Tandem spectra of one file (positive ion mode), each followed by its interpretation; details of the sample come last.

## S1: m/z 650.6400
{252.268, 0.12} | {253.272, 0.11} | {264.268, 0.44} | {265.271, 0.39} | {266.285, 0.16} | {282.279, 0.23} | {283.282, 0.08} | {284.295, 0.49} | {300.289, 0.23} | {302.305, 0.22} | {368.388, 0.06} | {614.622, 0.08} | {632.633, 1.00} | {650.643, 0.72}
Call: Level 3: Cer 18:1;O2/24:0 | C42H83NO3 | [M+H]+. RT = 3913 s.
Annotated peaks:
252.268: C17H34N+
264.268: C18H34N+
266.285: C18H36N+
282.279: C18H36NO+
284.295: C18H38NO+
300.289: C18H38NO2+
302.305: C18H40NO2+
368.388: C24H50NO+
614.622: C42H80NO+ loss of 2 H2O
632.633: C42H82NO2+ loss of H2O
650.643: C42H84NO3+ precursor

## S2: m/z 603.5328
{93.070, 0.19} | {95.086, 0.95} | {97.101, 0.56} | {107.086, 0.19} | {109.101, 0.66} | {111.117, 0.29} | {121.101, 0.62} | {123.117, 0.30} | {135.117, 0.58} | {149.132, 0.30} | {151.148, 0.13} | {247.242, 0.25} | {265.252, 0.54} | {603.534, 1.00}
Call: Ion C39H71O4+, likely [M+H-H2O]+ of C39H72O5; structure open. Class: Glycerolipids. RT = 4129 s.
Annotated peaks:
93.070: C7H9+
95.086: C7H11+
97.101: C7H13+
107.086: C8H11+
109.101: C8H13+
111.117: C8H15+
121.101: C9H13+
123.117: C9H15+
135.117: C10H15+
149.132: C11H17+
151.148: C11H19+
247.242: C18H31+
265.252: C18H33O+
603.534: C39H71O4+ precursor

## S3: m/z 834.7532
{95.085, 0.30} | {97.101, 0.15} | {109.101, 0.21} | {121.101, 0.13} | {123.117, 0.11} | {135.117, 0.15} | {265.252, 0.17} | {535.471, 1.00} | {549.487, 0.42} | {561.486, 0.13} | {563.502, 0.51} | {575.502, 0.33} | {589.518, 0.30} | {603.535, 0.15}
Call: triacylglycerol; TG 49:2; C52H96O6; [M+NH4]+. RT = 4197 s.
Annotated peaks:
95.085: C7H11+
97.101: C7H13+
109.101: C8H13+
121.101: C9H13+
123.117: C9H15+
135.117: C10H15+
265.252: C18H33O+
535.471: C34H63O4+
549.487: C35H65O4+
561.486: C36H65O4+
563.502: C36H67O4+
575.502: C37H67O4+
589.518: C38H69O4+
603.535: C39H71O4+

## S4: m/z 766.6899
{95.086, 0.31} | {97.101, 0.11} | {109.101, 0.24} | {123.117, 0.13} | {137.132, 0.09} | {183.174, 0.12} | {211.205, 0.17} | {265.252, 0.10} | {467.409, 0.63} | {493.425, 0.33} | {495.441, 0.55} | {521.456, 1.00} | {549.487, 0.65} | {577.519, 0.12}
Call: triacylglycerol; TG 44:1; C47H88O6; [M+NH4]+. RT = 4113 s.
Annotated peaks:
95.086: C7H11+
97.101: C7H13+
109.101: C8H13+
123.117: C9H15+
137.132: C10H17+
183.174: C12H23O+
211.205: C14H27O+
265.252: C18H33O+
467.409: C29H55O4+
493.425: C31H57O4+
495.441: C31H59O4+
521.456: C33H61O4+
549.487: C35H65O4+
577.519: C37H69O4+

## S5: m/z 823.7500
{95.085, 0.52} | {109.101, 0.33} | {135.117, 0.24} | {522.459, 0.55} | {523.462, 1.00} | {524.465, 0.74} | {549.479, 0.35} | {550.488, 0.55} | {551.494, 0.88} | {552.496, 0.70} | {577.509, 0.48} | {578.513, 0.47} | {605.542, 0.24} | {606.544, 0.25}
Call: C50H99N2O6+ fits the precursor and fragments; [M+NH4]+ of C50H95NO6. Structure not assigned. RT = 4176 s.
Annotated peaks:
95.085: C7H11+
109.101: C8H13+
135.117: C10H15+
524.465: C32H62NO4+
552.496: C34H66NO4+
577.509: C36H67NO4+•
578.513: C36H68NO4+
605.542: C34H73N2O6+
606.544: C38H72NO4+

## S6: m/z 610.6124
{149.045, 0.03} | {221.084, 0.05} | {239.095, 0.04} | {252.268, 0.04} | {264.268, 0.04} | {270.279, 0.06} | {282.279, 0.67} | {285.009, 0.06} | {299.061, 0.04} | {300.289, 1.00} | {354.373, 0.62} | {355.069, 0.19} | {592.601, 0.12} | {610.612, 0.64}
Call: Lipid Cer 39:0;O2 (C39H79NO3, [M+H]+); chains and positions are not fixed. RT = 3980 s.
Annotated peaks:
270.279: C17H36NO+
282.279: C18H36NO+
300.289: C18H38NO2+
354.373: C23H48NO+
592.601: C39H78NO2+ loss of H2O
610.612: C39H80NO3+ precursor

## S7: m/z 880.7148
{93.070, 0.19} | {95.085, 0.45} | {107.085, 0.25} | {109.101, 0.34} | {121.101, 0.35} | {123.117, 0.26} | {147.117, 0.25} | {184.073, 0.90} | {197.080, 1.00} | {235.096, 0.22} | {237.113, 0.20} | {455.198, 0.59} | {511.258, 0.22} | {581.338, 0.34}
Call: ether phosphatidylcholine; PC O-44:4; C52H98NO7P; [M+H]+. Only the total of carbons and double bonds is known. RT = 4129 s.
Annotated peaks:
93.070: C7H9+
95.085: C7H11+
107.085: C8H11+
109.101: C8H13+
121.101: C9H13+
123.117: C9H15+
147.117: C11H15+
184.073: C5H15NO4P+
197.080: C10H13O4+
235.096: C13H15O4+
237.113: C13H17O4+

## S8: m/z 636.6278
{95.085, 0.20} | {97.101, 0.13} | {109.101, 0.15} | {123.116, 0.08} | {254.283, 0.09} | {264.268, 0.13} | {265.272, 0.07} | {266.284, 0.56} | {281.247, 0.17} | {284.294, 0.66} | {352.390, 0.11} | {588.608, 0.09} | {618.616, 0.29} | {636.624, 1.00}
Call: Ion C41H82NO3+, likely [M+H]+ of C41H81NO3; structure open. Class: Sphingolipids. RT = 3905 s.
Annotated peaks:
95.085: C7H11+
97.101: C7H13+
109.101: C8H13+
123.116: C9H15+
254.283: C17H36N+
264.268: C18H34N+
266.284: C18H36N+
281.247: C18H33O2+
284.294: C18H38NO+
588.608: C40H78NO+ loss of CH4O2
618.616: C41H80NO2+ loss of H2O
636.624: C41H82NO3+ precursor

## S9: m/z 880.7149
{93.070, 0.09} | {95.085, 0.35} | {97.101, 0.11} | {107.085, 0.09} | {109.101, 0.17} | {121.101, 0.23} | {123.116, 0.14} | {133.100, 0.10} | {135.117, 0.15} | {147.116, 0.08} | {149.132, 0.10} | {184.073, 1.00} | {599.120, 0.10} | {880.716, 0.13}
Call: [M+H]+ of PC O-44:4, C52H98NO7P (rule-based lipid annotation). RT = 4191 s.
Annotated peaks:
93.070: C7H9+
95.085: C7H11+
97.101: C7H13+
107.085: C8H11+
109.101: C8H13+
121.101: C9H13+
123.116: C9H15+
133.100: C10H13+
135.117: C10H15+
147.116: C11H15+
149.132: C11H17+
184.073: C5H15NO4P+
880.716: C52H99NO7P+ precursor

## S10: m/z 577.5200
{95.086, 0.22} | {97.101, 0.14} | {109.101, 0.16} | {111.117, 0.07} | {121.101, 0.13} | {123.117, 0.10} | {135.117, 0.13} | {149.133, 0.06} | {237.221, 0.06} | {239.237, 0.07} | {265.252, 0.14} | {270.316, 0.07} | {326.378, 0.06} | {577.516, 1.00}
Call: Ion formula C37H69O4+; adduct and structure open. Class: Glycerolipids. RT = 4181 s.
Annotated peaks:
95.086: C7H11+
97.101: C7H13+
109.101: C8H13+
111.117: C8H15+
121.101: C9H13+
123.117: C9H15+
135.117: C10H15+
149.133: C11H17+
237.221: C16H29O+
239.237: C16H31O+
265.252: C18H33O+
577.516: C37H69O4+ precursor

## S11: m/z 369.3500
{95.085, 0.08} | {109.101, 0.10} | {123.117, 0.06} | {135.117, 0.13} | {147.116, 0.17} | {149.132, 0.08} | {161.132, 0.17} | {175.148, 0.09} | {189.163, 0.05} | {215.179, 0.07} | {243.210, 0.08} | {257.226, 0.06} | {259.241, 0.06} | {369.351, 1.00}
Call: Ion formula C27H45+; adduct and structure open. Class: Steroids and steroid derivatives. RT = 4015 s.
Annotated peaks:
95.085: C7H11+
109.101: C8H13+
123.117: C9H15+
135.117: C10H15+
147.116: C11H15+
149.132: C11H17+
161.132: C12H17+
175.148: C13H19+
189.163: C14H21+
215.179: C16H23+
243.210: C18H27+
257.226: C19H29+
259.241: C19H31+
369.351: C27H45+ precursor

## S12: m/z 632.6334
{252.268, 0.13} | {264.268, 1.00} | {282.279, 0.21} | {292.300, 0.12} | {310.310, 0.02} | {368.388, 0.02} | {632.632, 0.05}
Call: [M+H-H2O]+ of Cer 18:1;O2/24:0, C42H83NO3 (rule-based lipid annotation). RT = 3948 s.
Annotated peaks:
252.268: C17H34N+
264.268: C18H34N+
282.279: C18H36NO+
292.300: C20H38N+
632.632: C42H82NO2+ precursor

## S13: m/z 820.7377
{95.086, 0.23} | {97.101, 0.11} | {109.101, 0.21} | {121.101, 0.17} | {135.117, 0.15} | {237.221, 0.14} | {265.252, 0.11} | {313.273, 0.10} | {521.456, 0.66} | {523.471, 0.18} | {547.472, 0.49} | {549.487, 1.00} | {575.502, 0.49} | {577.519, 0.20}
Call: triacylglycerol; TG 48:2; C51H94O6; [M+NH4]+. Only the total of carbons and double bonds is known. RT = 4189 s.
Annotated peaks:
95.086: C7H11+
97.101: C7H13+
109.101: C8H13+
121.101: C9H13+
135.117: C10H15+
237.221: C16H29O+
265.252: C18H33O+
313.273: C19H37O3+
521.456: C33H61O4+
523.471: C33H63O4+
547.472: C35H63O4+
549.487: C35H65O4+
575.502: C37H67O4+
577.519: C37H69O4+

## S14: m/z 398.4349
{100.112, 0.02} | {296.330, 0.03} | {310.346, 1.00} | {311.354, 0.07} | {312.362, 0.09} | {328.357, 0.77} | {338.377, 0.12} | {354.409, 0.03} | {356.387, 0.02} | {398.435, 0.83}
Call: Ion formula C26H56NO+; adduct and structure open. RT = 3983 s.
Annotated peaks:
310.346: C21H44N+ loss of C5H12O
312.362: C21H46N+ loss of C5H10O
328.357: C21H46NO+ loss of C5H10
338.377: C23H48N+ loss of C3H8O
398.435: C26H56NO+ precursor

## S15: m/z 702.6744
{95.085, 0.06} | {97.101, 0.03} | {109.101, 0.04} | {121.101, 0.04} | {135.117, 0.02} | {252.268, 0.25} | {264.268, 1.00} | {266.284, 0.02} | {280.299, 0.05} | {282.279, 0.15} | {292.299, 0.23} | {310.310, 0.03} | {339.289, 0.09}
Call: [M+H]+ of Cer 18:1;O2/28:2, C46H87NO3 (rule-based lipid annotation). RT = 3984 s.
Annotated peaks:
95.085: C7H11+
252.268: C17H34N+
264.268: C18H34N+
280.299: C19H38N+
282.279: C18H36NO+
292.299: C20H38N+
339.289: C21H39O3+

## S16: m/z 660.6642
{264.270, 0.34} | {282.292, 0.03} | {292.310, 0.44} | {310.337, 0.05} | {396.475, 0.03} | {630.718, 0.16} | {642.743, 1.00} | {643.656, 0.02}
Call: Head-group and chain ions give ceramide: Cer 18:1;O2/26:0, C44H87NO3, [M+H-H2O]+. RT = 4032 s.
Annotated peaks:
264.270: C18H34N+

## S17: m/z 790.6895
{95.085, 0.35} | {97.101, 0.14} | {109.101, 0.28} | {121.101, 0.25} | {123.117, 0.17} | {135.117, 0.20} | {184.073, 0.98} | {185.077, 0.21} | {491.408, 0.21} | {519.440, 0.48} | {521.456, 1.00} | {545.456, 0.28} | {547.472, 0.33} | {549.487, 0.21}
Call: triacylglycerol; TG 46:3; C49H88O6; [M+NH4]+. Sum composition; the individual chains are not resolved. RT = 4103 s.
Annotated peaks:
95.085: C7H11+
97.101: C7H13+
109.101: C8H13+
121.101: C9H13+
123.117: C9H15+
135.117: C10H15+
491.408: C31H55O4+
519.440: C33H59O4+
521.456: C33H61O4+
545.456: C35H61O4+
547.472: C35H63O4+
549.487: C35H65O4+

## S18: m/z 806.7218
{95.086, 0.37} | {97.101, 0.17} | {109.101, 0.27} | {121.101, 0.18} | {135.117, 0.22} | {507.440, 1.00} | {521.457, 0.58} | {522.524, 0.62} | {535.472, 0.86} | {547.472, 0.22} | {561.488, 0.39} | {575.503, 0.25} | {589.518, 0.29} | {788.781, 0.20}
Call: Ion formula C50H96NO6+; adduct and structure open. Class: Glycerolipids. RT = 4147 s.
Annotated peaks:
95.086: C7H11+
97.101: C7H13+
109.101: C8H13+
121.101: C9H13+
135.117: C10H15+
507.440: C32H59O4+
521.457: C33H61O4+
522.524: C34H68NO2+
535.472: C34H63O4+
547.472: C35H63O4+
561.488: C36H65O4+
575.503: C37H67O4+
589.518: C38H69O4+

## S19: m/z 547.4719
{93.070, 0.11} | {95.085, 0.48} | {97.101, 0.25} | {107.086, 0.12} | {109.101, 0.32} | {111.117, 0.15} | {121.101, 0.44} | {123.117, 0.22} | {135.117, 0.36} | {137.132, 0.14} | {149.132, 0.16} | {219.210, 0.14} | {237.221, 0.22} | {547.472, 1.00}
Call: Ion C35H63O4+, likely [M+H-H2O]+ of C35H64O5; structure open. Class: Glycerolipids. RT = 4138 s.
Annotated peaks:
93.070: C7H9+
95.085: C7H11+
97.101: C7H13+
107.086: C8H11+
109.101: C8H13+
111.117: C8H15+
121.101: C9H13+
123.117: C9H15+
135.117: C10H15+
137.132: C10H17+
149.132: C11H17+
219.210: C16H27+
237.221: C16H29O+
547.472: C35H63O4+ precursor

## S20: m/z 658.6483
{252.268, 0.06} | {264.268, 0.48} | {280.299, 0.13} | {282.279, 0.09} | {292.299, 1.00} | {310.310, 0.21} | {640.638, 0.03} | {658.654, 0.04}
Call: Level 3: Cer 44:2;O2 | C44H85NO3 | [M+H-H2O]+. RT = 3941 s.
Annotated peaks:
252.268: C17H34N+
264.268: C18H34N+
280.299: C19H38N+
282.279: C18H36NO+
292.299: C20H38N+
310.310: C20H40NO+
658.654: C44H84NO2+ precursor

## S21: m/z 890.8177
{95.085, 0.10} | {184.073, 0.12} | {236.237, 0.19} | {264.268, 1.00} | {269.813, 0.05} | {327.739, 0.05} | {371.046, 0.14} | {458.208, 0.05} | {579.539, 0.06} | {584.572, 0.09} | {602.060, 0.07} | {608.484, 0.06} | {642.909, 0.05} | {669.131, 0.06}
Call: Ion formula C56H108NO6+; adduct and structure open. Class: Glycerolipids. RT = 4185 s.
Annotated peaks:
95.085: C7H11+
184.073: C9H12O4+•
236.237: C16H30N+
264.268: C18H34N+
608.484: C36H66NO6+

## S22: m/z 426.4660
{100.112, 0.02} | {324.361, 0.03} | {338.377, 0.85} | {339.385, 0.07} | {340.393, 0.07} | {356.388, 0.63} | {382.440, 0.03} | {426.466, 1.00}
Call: Ion formula C28H60NO+; adduct and structure open. Class: Organonitrogen compounds. RT = 4084 s.
Annotated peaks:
338.377: C23H48N+ loss of C5H12O
340.393: C23H50N+ loss of C5H10O
356.388: C23H50NO+ loss of C5H10
426.466: C28H60NO+ precursor

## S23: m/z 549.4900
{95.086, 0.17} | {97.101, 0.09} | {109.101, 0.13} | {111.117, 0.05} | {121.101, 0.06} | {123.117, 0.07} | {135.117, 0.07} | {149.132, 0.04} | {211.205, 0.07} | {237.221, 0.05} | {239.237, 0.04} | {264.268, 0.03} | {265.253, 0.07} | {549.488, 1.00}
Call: Ion C35H65O4+, likely [M+H-H2O]+ of C35H66O5; structure open. Class: Glycerolipids. RT = 4168 s.
Annotated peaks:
95.086: C7H11+
97.101: C7H13+
109.101: C8H13+
111.117: C8H15+
121.101: C9H13+
123.117: C9H15+
135.117: C10H15+
149.132: C11H17+
211.205: C14H27O+
237.221: C16H29O+
239.237: C16H31O+
265.253: C18H33O+
549.488: C35H65O4+ precursor

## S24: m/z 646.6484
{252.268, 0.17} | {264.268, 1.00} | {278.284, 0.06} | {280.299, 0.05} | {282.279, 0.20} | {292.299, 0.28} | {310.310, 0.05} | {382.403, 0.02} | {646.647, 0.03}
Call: ceramide; Cer 18:1;O2/25:0; C43H85NO3; [M+H-H2O]+. RT = 3996 s.
Annotated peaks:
252.268: C17H34N+
264.268: C18H34N+
278.284: C19H36N+
280.299: C19H38N+
282.279: C18H36NO+
292.299: C20H38N+
310.310: C20H40NO+
646.647: C43H84NO2+ precursor

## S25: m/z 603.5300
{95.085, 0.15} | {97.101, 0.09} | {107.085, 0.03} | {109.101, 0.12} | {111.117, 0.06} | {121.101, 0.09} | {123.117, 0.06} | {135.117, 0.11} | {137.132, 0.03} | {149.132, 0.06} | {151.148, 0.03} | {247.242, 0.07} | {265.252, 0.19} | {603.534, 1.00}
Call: Ion C39H71O4+, likely [M+H-H2O]+ of C39H72O5; structure open. Class: Glycerolipids. RT = 4203 s.
Annotated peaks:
95.085: C7H11+
97.101: C7H13+
107.085: C8H11+
109.101: C8H13+
111.117: C8H15+
121.101: C9H13+
123.117: C9H15+
135.117: C10H15+
137.132: C10H17+
149.132: C11H17+
151.148: C11H19+
247.242: C18H31+
265.252: C18H33O+
603.534: C39H71O4+ precursor

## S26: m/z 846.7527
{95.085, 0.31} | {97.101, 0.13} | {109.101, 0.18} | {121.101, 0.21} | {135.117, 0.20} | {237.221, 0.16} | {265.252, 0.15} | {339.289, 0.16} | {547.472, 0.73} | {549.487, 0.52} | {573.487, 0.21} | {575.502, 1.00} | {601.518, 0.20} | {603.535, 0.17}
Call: Level 3: TG 50:3 | C53H96O6 | [M+NH4]+. RT = 4196 s.
Annotated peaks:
95.085: C7H11+
97.101: C7H13+
109.101: C8H13+
121.101: C9H13+
135.117: C10H15+
237.221: C16H29O+
265.252: C18H33O+
339.289: C21H39O3+
547.472: C35H63O4+
549.487: C35H65O4+
573.487: C37H65O4+
575.502: C37H67O4+
601.518: C39H69O4+
603.535: C39H71O4+

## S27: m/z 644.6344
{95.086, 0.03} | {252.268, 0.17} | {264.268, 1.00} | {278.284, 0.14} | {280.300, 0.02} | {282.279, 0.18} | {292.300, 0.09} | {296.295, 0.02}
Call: Ion formula C43H82NO2+; adduct and structure open. Class: Sphingolipids. RT = 3898 s.
Annotated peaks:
252.268: C17H34N+
264.268: C18H34N+
278.284: C19H36N+
282.279: C18H36NO+
292.300: C20H38N+

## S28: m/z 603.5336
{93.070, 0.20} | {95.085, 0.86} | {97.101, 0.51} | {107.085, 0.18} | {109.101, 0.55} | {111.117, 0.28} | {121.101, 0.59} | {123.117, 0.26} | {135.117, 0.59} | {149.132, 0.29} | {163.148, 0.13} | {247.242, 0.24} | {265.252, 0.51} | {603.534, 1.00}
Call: Ion C39H71O4+, likely [M+H-H2O]+ of C39H72O5; structure open. Class: Glycerolipids. RT = 4059 s.
Annotated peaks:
93.070: C7H9+
95.085: C7H11+
97.101: C7H13+
107.085: C8H11+
109.101: C8H13+
111.117: C8H15+
121.101: C9H13+
123.117: C9H15+
135.117: C10H15+
149.132: C11H17+
163.148: C12H19+
247.242: C18H31+
265.252: C18H33O+
603.534: C39H71O4+ precursor

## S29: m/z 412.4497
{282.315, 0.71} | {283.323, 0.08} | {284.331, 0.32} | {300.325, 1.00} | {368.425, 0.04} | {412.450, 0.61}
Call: Ion C27H58NO+, likely [M]+ of C27H58NO; structure open. Class: Organonitrogen compounds. RT = 4021 s.
Annotated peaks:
282.315: C19H40N+
284.331: C19H42N+
300.325: C19H42NO+
412.450: C27H58NO+ precursor

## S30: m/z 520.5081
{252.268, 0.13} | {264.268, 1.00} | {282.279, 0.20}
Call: [M+H-H2O]+ of Cer 18:1;O2/16:0, C34H67NO3 (rule-based lipid annotation). Double-bond positions are not determined. RT = 4107 s.
Annotated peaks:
252.268: C17H34N+
264.268: C18H34N+
282.279: C18H36NO+

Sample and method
Species: Homo sapiens
Acquired on: LTQ Orbitrap Velos
Material: primary human airway epithelial cells
Treatment: icMERS-CoV infection
Extract: MPLEx chloroform/methanol, lipid phase
Method: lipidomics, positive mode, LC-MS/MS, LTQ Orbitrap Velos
Time: 0 h
Title: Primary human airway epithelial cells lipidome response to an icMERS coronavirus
